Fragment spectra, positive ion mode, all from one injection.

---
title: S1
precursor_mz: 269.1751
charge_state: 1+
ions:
  69.0699: 0.17  # C5H9+
  81.0700: 0.25  # C6H9+
  85.0649: 0.22  # C5H9O+
  87.0443: 0.21
  93.0701: 0.19  # C7H9+
  95.0494: 0.14  # C6H7O+
  95.0858: 0.32  # C7H11+
  97.0651: 0.17  # C6H9O+
  99.0808: 0.15  # C6H11O+
  105.0549: 0.15
  107.0858: 0.29  # C8H11+
  109.0650: 0.16  # C7H9O+
  109.1014: 0.29  # C8H13+
  111.0807: 0.15  # C7H11O+
  113.0600: 0.21
  121.1013: 0.28  # C9H13+
  123.0805: 0.31  # C8H11O+
  123.1169: 0.18  # C9H15+
  125.0962: 0.15  # C8H13O+
  133.1012: 0.11  # C10H13+
  135.1166: 0.16  # C10H15+
  137.0958: 0.14  # C9H13O+
  145.1012: 0.12  # C11H13+
  147.1168: 0.20  # C11H15+
  149.0961: 0.20  # C10H13O+
  151.0754: 0.12  # C9H11O2+
  163.1116: 0.14  # C11H15O+
  165.1274: 1.00  # C11H17O+
  167.1066: 0.23
  191.1431: 0.17  # C13H19O+ loss of C2H6O3
  205.1584: 0.12  # C14H21O+ loss of CH2O2 + H2O
  233.1539: 0.42  # C15H21O2+ loss of 2 H2O
  233.1891: 0.12
  251.1646: 0.82  # C15H23O3+ loss of H2O
  251.2010: 0.27
  269.1754: 0.81  # precursor
Interpretation: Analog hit: Dihydroartemisinin | CC1CCC2C(C)C(O)OC3OC4(C)CCC1C32OO4 | [M+H-H2O]+ | delta +2.0157 | +H2. 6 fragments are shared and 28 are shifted. That gives C15H25O4+. The link is tentative. RT 5.1 min.

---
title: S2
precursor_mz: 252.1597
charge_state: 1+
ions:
  110.0603: 0.04  # C6H8NO+
  122.0601: 0.14  # C7H8NO+
  206.1537: 0.07  # C13H20NO+ loss of CH2O2
  216.1384: 0.13  # C14H18NO+ loss of 2 H2O
  234.1489: 1.00  # C14H20NO2+ loss of H2O
  252.1595: 0.15  # precursor
Interpretation: Ion C14H22NO3+, likely [M+H]+ of C14H21NO3; structure open. RT 5.2 min.

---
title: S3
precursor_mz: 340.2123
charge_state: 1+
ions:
  74.0965: 0.25
  81.0700: 0.10  # C6H9+
  99.0807: 0.06  # C6H11O+
  109.0651: 0.03
  123.0805: 0.03
  171.0806: 0.07  # C12H11O+
  185.1324: 0.06  # C14H17+
  195.1166: 0.05  # C15H15+
  213.1273: 0.18  # C15H17O+
  229.1234: 0.03
  231.1381: 1.00  # C15H19O2+
  247.1339: 0.03
  305.1746: 0.10  # C18H25O4+ loss of H2O + NH3
  323.1856: 0.06  # C18H27O5+ loss of NH3
Interpretation: Composition C18H30NO5+; not identified further. RT 5.2 min.

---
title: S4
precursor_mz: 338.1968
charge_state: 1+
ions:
  69.0699: 1.00  # C5H9+
  95.0858: 0.21  # C7H11+
  97.0651: 0.69  # C6H9O+
  99.0443: 0.22  # C5H7O2+
  107.0858: 0.18  # C8H11+
  109.0651: 0.22  # C7H9O+
  109.1015: 0.28  # C8H13+
  115.0756: 0.31  # C6H11O2+
  119.0857: 0.27  # C9H11+
  123.0807: 0.17  # C8H11O+
  125.0598: 0.20  # C7H9O2+
  133.1012: 0.21  # C10H13+
  135.0805: 0.19  # C9H11O+
  137.0960: 0.67  # C9H13O+
  141.0909: 0.17  # C8H13O2+
  145.1011: 0.20  # C11H13+
  147.0804: 0.37  # C10H11O+
  147.1168: 0.23  # C11H15+
  159.0806: 0.29  # C11H11O+
  161.0960: 0.17  # C11H13O+
  163.0752: 0.15  # C10H11O2+
  165.0910: 0.20  # C10H13O2+
  173.0960: 0.15  # C12H13O+
  173.1324: 0.23  # C13H17+
  177.0909: 0.16  # C11H13O2+
  189.1272: 0.15  # C13H17O+
  191.0700: 0.23  # C11H11O3+
  191.1430: 0.21  # C13H19O+
  201.1272: 0.16  # C14H17O+
  215.1432: 0.32  # C15H19O+
  219.1382: 0.41  # C14H19O2+
  233.1539: 0.25  # C15H21O2+
  243.1380: 0.16  # C16H19O2+ loss of C2H9NO3
  261.1486: 0.64  # C16H21O3+ loss of C2H7NO2
  321.1699: 0.48  # C18H25O5+ loss of NH3
  338.1987: 0.43  # precursor
Interpretation: Composition C18H28NO5+; not identified further. RT 5.3 min.

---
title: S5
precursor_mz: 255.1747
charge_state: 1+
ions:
  69.0699: 0.05  # C5H9+
  81.0700: 0.05  # C6H9+
  85.0649: 0.05  # C5H9O+
  93.0701: 0.06  # C7H9+
  95.0858: 0.06  # C7H11+
  97.0651: 0.06  # C6H9O+
  105.0700: 0.04  # C8H9+
  107.0857: 0.08  # C8H11+
  109.0651: 0.05  # C7H9O+
  109.1014: 0.04  # C8H13+
  111.0807: 0.09  # C7H11O+
  119.0856: 0.21  # C9H11+
  121.1012: 0.06  # C9H13+
  123.0805: 0.04  # C8H11O+
  133.1012: 0.07  # C10H13+
  135.0804: 0.06  # C9H11O+
  143.0855: 0.05  # C11H11+
  145.1011: 0.05  # C11H13+
  157.1012: 0.13  # C12H13+ loss of C6H10O
  159.1168: 0.07  # C12H15+ loss of C6H8O
  169.1010: 0.10  # C13H13+ loss of C5H10O
  171.1167: 0.22  # C13H15+ loss of C5H8O
  179.1065: 0.05
  182.1091: 0.05
  185.1321: 0.07  # C14H17+ loss of C4H6O
  187.1117: 0.15  # C13H15O+ loss of C5H8
  195.1169: 0.07  # C15H15+ loss of C3H8O
  197.1322: 0.88  # C15H17+ loss of C3H6O
  199.1114: 0.17  # C14H15O+ loss of C4H8
  211.1481: 0.16  # C16H19+ loss of C2H4O
  212.1556: 0.08
  213.1287: 0.06  # C15H17O+ loss of C3H6
  213.1636: 0.17  # C16H21+ loss of C2H2O
  219.1380: 0.05
  237.1642: 0.13  # C18H21+ loss of H2O
  255.1748: 1.00  # precursor
Interpretation: Composition C18H23O+; not identified further. RT 5.4 min.

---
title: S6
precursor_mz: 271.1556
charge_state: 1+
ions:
  228.1496: 1.00  # C14H18N3+ loss of HNCO
  254.1286: 0.30  # C15H16N3O+ loss of NH3
  271.1547: 0.61  # precursor
Interpretation: Ion C15H19N4O+, likely [M+H]+ of C15H18N4O; structure open. RT 5.5 min.

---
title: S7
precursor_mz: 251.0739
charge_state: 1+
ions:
  57.0337: 0.05  # C3H5O+
  59.0493: 0.19  # C3H7O+
  67.0542: 0.06  # C5H7+
  69.0698: 0.05  # C5H9+
  81.0699: 0.11  # C6H9+
  83.0855: 0.05  # C6H11+
  85.0649: 0.05  # C5H9O+
  93.0700: 0.07  # C7H9+
  95.0858: 0.14  # C7H11+
  105.0702: 0.05  # C8H9+
  107.0858: 0.09  # C8H11+
  109.1014: 0.13
  111.0806: 0.06  # C7H11O+
  119.0857: 0.05  # C9H11+
  121.1013: 0.11  # C9H13+
  123.0804: 0.10  # C8H11O+
  123.1169: 0.06
  125.0960: 0.05
  133.1010: 0.07  # C10H13+
  135.1166: 0.07  # C10H15+
  145.1011: 0.07  # C11H13+
  147.1168: 0.09  # C11H15+
  159.1167: 0.06  # C12H15+ loss of CO3S
  161.1323: 0.05
  187.0208: 0.05  # C11H7OS+ loss of C2H8O2
  187.1480: 0.06
  188.0829: 0.06  # C12H12O2+•
  191.1428: 0.06
  215.1792: 0.07
  219.0475: 0.61  # C12H11O2S+ loss of CH4O
  221.0267: 0.23  # C11H9O3S+ loss of C2H6
  233.1539: 0.19
  233.1895: 0.07
  234.0710: 0.53  # C13H14O2S+•
  236.0502: 0.32  # C12H12O3S+•
  251.0734: 1.00  # precursor
Interpretation: Ion C13H15O3S+, likely [M+H]+ of C13H14O3S; structure open. RT 5.7 min.
Possible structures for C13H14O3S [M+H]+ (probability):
- Dichocetide B, COc1cc([S+](C)[O-])c(OC)c2ccccc12, p=0.34
- other, p=0.66

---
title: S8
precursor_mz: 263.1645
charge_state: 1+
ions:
  105.0701: 0.03
  131.0854: 0.03
  135.0803: 0.06  # C9H11O+
  143.0855: 0.10  # C11H11+
  147.0804: 0.03
  157.0648: 0.04
  157.1011: 0.06  # C12H13+
  175.0752: 0.07  # C11H11O2+ loss of C5H12O
  175.1115: 0.05  # C12H15O+ loss of C4H8O2
  185.1322: 0.06  # C14H17+ loss of C2H6O3
  199.1479: 0.18  # C15H19+ loss of CH2O2 + H2O
  201.1270: 0.11  # C14H17O+ loss of C2H6O2
  203.1430: 0.16  # C14H19O+ loss of C2H4O2
  209.1323: 0.03
  217.1587: 0.24  # C15H21O+ loss of CH2O2
  227.1431: 0.14  # C16H19O+ loss of 2 H2O
  245.1536: 1.00  # C16H21O2+ loss of H2O
  263.1641: 0.49  # precursor
Interpretation: Composition C16H23O3+; not identified further. RT 5.7 min.

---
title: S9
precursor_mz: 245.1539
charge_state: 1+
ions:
  69.0699: 0.05  # C5H9+
  81.0699: 0.03  # C6H9+
  95.0857: 0.04  # C7H11+
  105.0702: 0.04  # C8H9+
  107.0855: 0.03  # C8H11+
  109.0650: 0.03  # C7H9O+
  109.1014: 0.20  # C8H13+
  119.0856: 0.04  # C9H11+
  127.1117: 0.04  # C8H15O+
  131.0853: 0.04  # C10H11+
  133.1010: 0.04  # C10H13+
  135.0805: 0.06  # C9H11O+
  143.0853: 0.09  # C11H11+
  145.1011: 0.05  # C11H13+
  147.0806: 0.04  # C10H11O+ loss of C6H10O
  149.0964: 0.03  # C10H13O+ loss of C6H8O
  157.0648: 0.04  # C11H9O+ loss of C5H12O
  157.1012: 0.09  # C12H13+ loss of C4H8O2
  159.1168: 0.04  # C12H15+ loss of C4H6O2
  161.0962: 0.03  # C11H13O+ loss of C5H8O
  171.0801: 0.04  # C12H11O+ loss of C4H10O
  171.1167: 0.05  # C13H15+ loss of C3H6O2
  175.0750: 0.09  # C11H11O2+ loss of C5H10
  175.1114: 0.04  # C12H15O+ loss of C4H6O
  185.0958: 0.03  # C13H13O+ loss of C3H8O
  185.1324: 0.10  # C14H17+ loss of C2H4O2
  187.1111: 0.04  # C13H15O+ loss of C3H6O
  187.1477: 0.04  # C14H19+ loss of C2H2O2
  199.1481: 0.13  # C15H19+ loss of CH2O2
  201.1272: 0.12  # C14H17O+ loss of C2H4O
  203.1064: 0.03  # C13H15O2+ loss of C3H6
  203.1430: 0.13  # C14H19O+ loss of C2H2O
  209.1323: 0.03  # C16H17+ loss of 2 H2O
  217.1588: 0.13  # C15H21O+ loss of CO
  227.1435: 0.14  # C16H19O+ loss of H2O
  245.1538: 1.00  # precursor
Interpretation: Composition C16H21O2+; not identified further. Possibly an in-source product of S8. RT 5.7 min.

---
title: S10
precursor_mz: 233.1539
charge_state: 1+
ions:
  59.0493: 0.07  # C3H7O+
  81.0700: 0.08  # C6H9+
  93.0702: 0.09  # C7H9+
  95.0857: 0.19  # C7H11+
  99.0442: 0.04  # C5H7O2+
  105.0701: 0.14  # C8H9+
  107.0858: 0.08  # C8H11+
  109.0650: 0.12  # C7H9O+
  119.0856: 0.12  # C9H11+
  121.0649: 0.08  # C8H9O+
  121.1013: 0.07  # C9H13+
  123.0806: 0.04  # C8H11O+
  131.0855: 0.08  # C10H11+
  133.1011: 0.10  # C10H13+
  135.0804: 0.04  # C9H11O+ loss of C6H10O
  145.1012: 0.10  # C11H13+ loss of C4H8O2
  147.0805: 0.05  # C10H11O+ loss of C5H10O
  147.1168: 0.07  # C11H15+ loss of C4H6O2
  157.1012: 0.07  # C12H13+ loss of C3H8O2
  159.0806: 0.06  # C11H11O+ loss of C4H10O
  159.1169: 0.07  # C12H15+ loss of C3H6O2
  163.0752: 0.10  # C10H11O2+ loss of C5H10
  163.1118: 0.05  # C11H15O+ loss of C4H6O
  171.1168: 0.05  # C13H15+ loss of C2H6O2
  173.0961: 0.07  # C12H13O+ loss of C3H8O
  173.1325: 0.27  # C13H17+ loss of C2H4O2
  175.1116: 0.24  # C12H15O+ loss of C3H6O
  175.1471: 0.04
  177.0908: 0.08  # C11H13O2+ loss of C4H8
  187.1475: 0.09  # C14H19+ loss of CH2O2
  191.1429: 0.17  # C13H19O+ loss of C2H2O
  197.1321: 0.11  # C15H17+ loss of 2 H2O
  205.1218: 0.08  # C13H17O2+ loss of C2H4
  215.1095: 0.04
  215.1432: 0.24  # C15H19O+ loss of H2O
  233.1537: 1.00  # precursor
Interpretation: Composition C15H21O2+; not identified further. RT 6.1 min.

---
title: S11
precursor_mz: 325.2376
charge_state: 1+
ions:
  69.0698: 0.06
  71.0855: 0.11
  81.0699: 0.10  # C6H9+
  93.0701: 0.06  # C7H9+
  95.0857: 0.09  # C7H11+
  97.0650: 0.05
  99.0807: 0.15  # C6H11O+
  105.0701: 0.04  # C8H9+
  107.0859: 0.07  # C8H11+
  109.0650: 0.14  # C7H9O+
  109.1014: 0.06  # C8H13+
  119.0856: 0.05  # C9H11+
  121.0648: 0.03  # C8H9O+
  121.1012: 0.10  # C9H13+
  123.0804: 0.10  # C8H11O+
  123.1167: 0.04  # C9H15+
  133.1010: 0.03  # C10H13+
  135.0802: 0.03  # C9H11O+
  135.1164: 0.03  # C10H15+
  139.1115: 0.07  # C9H15O+
  147.1166: 0.03  # C11H15+
  161.1324: 0.04  # C12H17+
  163.1115: 0.06  # C11H15O+
  165.1272: 0.25  # C11H17O+
  169.0859: 0.06  # C9H13O3+
  177.1271: 0.05  # C12H17O+
  181.1584: 0.09  # C12H21O+
  191.1427: 0.03  # C13H19O+
  251.1640: 0.08  # C15H23O3+ loss of C4H10O
  261.2211: 0.18  # C18H29O+ loss of CH2O2 + H2O
  267.1589: 0.04
  271.2054: 0.03  # C19H27O+ loss of 3 H2O
  279.2316: 0.05  # C18H31O2+ loss of CH2O2
  289.2160: 0.81  # C19H29O2+ loss of 2 H2O
  307.2267: 1.00  # C19H31O3+ loss of H2O
Interpretation: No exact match. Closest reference: FA 18:2;O ([M+H]+ 297.2424), shifted by +27.9949 (+CO). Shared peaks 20, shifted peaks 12. So [M+H]+ of C19H32O4. The scaffold is a hypothesis. RT 6.2 min.

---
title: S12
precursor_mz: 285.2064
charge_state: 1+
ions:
  55.0545: 0.11  # C4H7+
  57.0701: 0.09  # C4H9+
  69.0699: 0.60  # C5H9+
  81.0699: 0.10  # C6H9+
  83.0856: 0.14  # C6H11+
  85.0650: 0.09  # C5H9O+
  95.0857: 0.20  # C7H11+
  97.1014: 0.37  # C7H13+
  109.1014: 0.26  # C8H13+
  111.1170: 0.55  # C8H15+
  113.0599: 0.10
  115.0757: 0.08  # C6H11O2+
  121.1012: 0.08  # C9H13+
  123.0805: 0.08
  123.1167: 0.11  # C9H15+
  125.0964: 0.08  # C8H13O+
  129.0909: 0.14  # C7H13O2+
  133.1010: 0.11  # C10H13+
  135.1166: 0.07  # C10H15+
  137.0959: 0.23  # C9H13O+
  143.1068: 0.13
  147.1170: 0.14  # C11H15+
  149.1322: 0.08  # C11H17+
  151.1117: 0.17  # C10H15O+
  155.1066: 0.32  # C9H15O2+
  161.1323: 0.10
  163.1479: 0.12  # C12H19+
  165.1274: 0.11  # C11H17O+
  165.1636: 0.09
  169.1221: 0.11  # C10H17O2+
  203.1794: 0.39  # C15H23+ loss of CH6O4
  221.1901: 1.00  # C15H25O+ loss of CH2O2 + H2O
  239.2006: 0.18  # C15H27O2+ loss of CH2O2
  249.1850: 0.22  # C16H25O2+ loss of 2 H2O
  267.1954: 0.55  # C16H27O3+ loss of H2O
  285.2076: 0.24  # precursor
Interpretation: Level 3: related to the [M+H]+ ion of Dodecanedioic acid, O=C(O)CCCCCCCCCCC(=O)O, with +C4H6 (+54.0470 Da). (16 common, 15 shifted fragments) Ion C16H29O4+, neutral C16H28O4. The link is tentative. RT 6.5 min.

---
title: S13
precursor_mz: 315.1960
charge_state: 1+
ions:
  67.0541: 0.09  # C5H7+
  69.0698: 0.09  # C5H9+
  81.0701: 0.20  # C6H9+
  85.0649: 0.10  # C5H9O+
  93.0702: 0.25  # C7H9+
  95.0494: 0.16  # C6H7O+
  95.0858: 0.62  # C7H11+
  105.0336: 0.08  # C7H5O+
  105.0700: 0.11  # C8H9+
  107.0857: 0.19  # C8H11+
  109.0650: 0.13  # C7H9O+
  109.1014: 0.22  # C8H13+
  111.0806: 0.11  # C7H11O+
  119.0495: 0.10  # C8H7O+
  119.0855: 0.14  # C9H11+
  120.0575: 0.16  # C8H8O+•
  121.0647: 0.22  # C8H9O+
  121.1010: 0.14  # C9H13+
  123.0803: 0.30  # C8H11O+
  123.1170: 0.10  # C9H15+
  135.0802: 0.37  # C9H11O+
  137.0959: 0.10  # C9H13O+
  139.0754: 0.26  # C8H11O2+
  147.1170: 0.10  # C11H15+
  157.1010: 0.08  # C12H13+
  163.1117: 0.12  # C11H15O+
  175.1117: 0.39  # C12H15O+
  176.1192: 0.11  # C12H16O+•
  177.1271: 0.27  # C12H17O+
  189.1271: 0.26  # C13H17O+
  201.1274: 0.27  # C14H17O+
  269.1896: 0.18  # C19H25O+ loss of CH2O2
  279.1742: 0.21  # C20H23O+ loss of 2 H2O
  279.2324: 0.09
  297.1847: 0.62  # C20H25O2+ loss of H2O
  315.1953: 1.00  # precursor
Interpretation: Composition C20H27O3+; not identified further. RT 6.8 min.

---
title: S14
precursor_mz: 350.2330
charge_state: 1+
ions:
  57.0701: 0.12  # C4H9+
  69.0335: 0.10  # C4H5O+
  71.0855: 0.12  # C5H11+
  85.1012: 0.08  # C6H13+
  89.0598: 0.24
  95.0493: 0.24  # C6H7O+
  97.0287: 0.16  # C5H5O2+
  99.0443: 0.52  # C5H7O2+
  109.1014: 0.17  # C8H13+
  111.0443: 0.64  # C6H7O2+
  119.0858: 0.05  # C9H11+
  123.1169: 0.07  # C9H15+
  133.0858: 0.04
  135.0805: 0.07  # C9H11O+
  147.0804: 0.04
  151.0966: 0.28  # C6H15O4+
  151.1117: 0.19  # C10H15O+
  163.0753: 0.19  # C10H11O2+
  181.0857: 0.79  # C10H13O3+
  191.0700: 0.28  # C11H11O3+
  209.0807: 1.00  # C11H13O4+
  217.1587: 0.21  # C15H21O+
  221.1537: 0.03
  227.0914: 0.53
  315.1962: 0.08  # C20H27O3+ loss of H2O + NH3
  333.2064: 0.20  # C20H29O4+ loss of NH3
  333.2983: 0.04
Interpretation: Ion C20H32NO4+, likely [M+NH4]+ of C20H28O4; structure open. RT 7.7 min.

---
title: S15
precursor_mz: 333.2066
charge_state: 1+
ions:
  57.0701: 0.31  # C4H9+
  67.0542: 0.07  # C5H7+
  69.0335: 0.19  # C4H5O+
  69.0698: 0.06  # C5H9+
  71.0855: 0.30  # C5H11+
  85.1014: 0.17  # C6H13+
  89.0599: 0.59
  95.0493: 0.41  # C6H7O+
  95.0858: 0.08  # C7H11+
  97.0287: 0.31  # C5H5O2+
  99.0443: 0.61  # C5H7O2+
  107.0857: 0.05  # C8H11+
  109.1014: 0.34  # C8H13+
  111.0443: 0.76  # C6H7O2+
  119.0857: 0.15  # C9H11+
  121.1016: 0.06  # C9H13+
  123.0807: 0.06  # C8H11O+
  123.1167: 0.13  # C9H15+
  133.0861: 0.09
  135.0803: 0.16  # C9H11O+
  139.0750: 0.05  # C8H11O2+
  147.0807: 0.08  # C10H11O+
  151.0966: 0.34  # C6H15O4+
  151.1117: 0.27  # C10H15O+
  163.0753: 0.29  # C10H11O2+
  165.0909: 0.05  # C10H13O2+
  181.0858: 1.00  # C10H13O3+
  191.0702: 0.32  # C11H11O3+
  191.1427: 0.05  # C13H19O+
  209.0809: 0.68  # C11H13O4+
  217.1592: 0.26  # C15H21O+
  221.1540: 0.10  # C14H21O2+
  227.0915: 0.16
  251.0474: 0.08
  315.1952: 0.12  # C20H27O3+ loss of H2O
  333.2059: 0.22  # precursor
Interpretation: Composition C20H29O4+; not identified further. RT 7.7 min.

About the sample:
Source given for the study: Cyanobacteria
Acquired on: Q Exactive
Preparation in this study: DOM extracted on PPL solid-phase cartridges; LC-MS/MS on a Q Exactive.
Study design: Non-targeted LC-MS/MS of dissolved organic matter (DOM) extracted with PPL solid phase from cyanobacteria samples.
Material: dissolved organic matter PPL extract
Extract: PPL solid phase extraction
Study: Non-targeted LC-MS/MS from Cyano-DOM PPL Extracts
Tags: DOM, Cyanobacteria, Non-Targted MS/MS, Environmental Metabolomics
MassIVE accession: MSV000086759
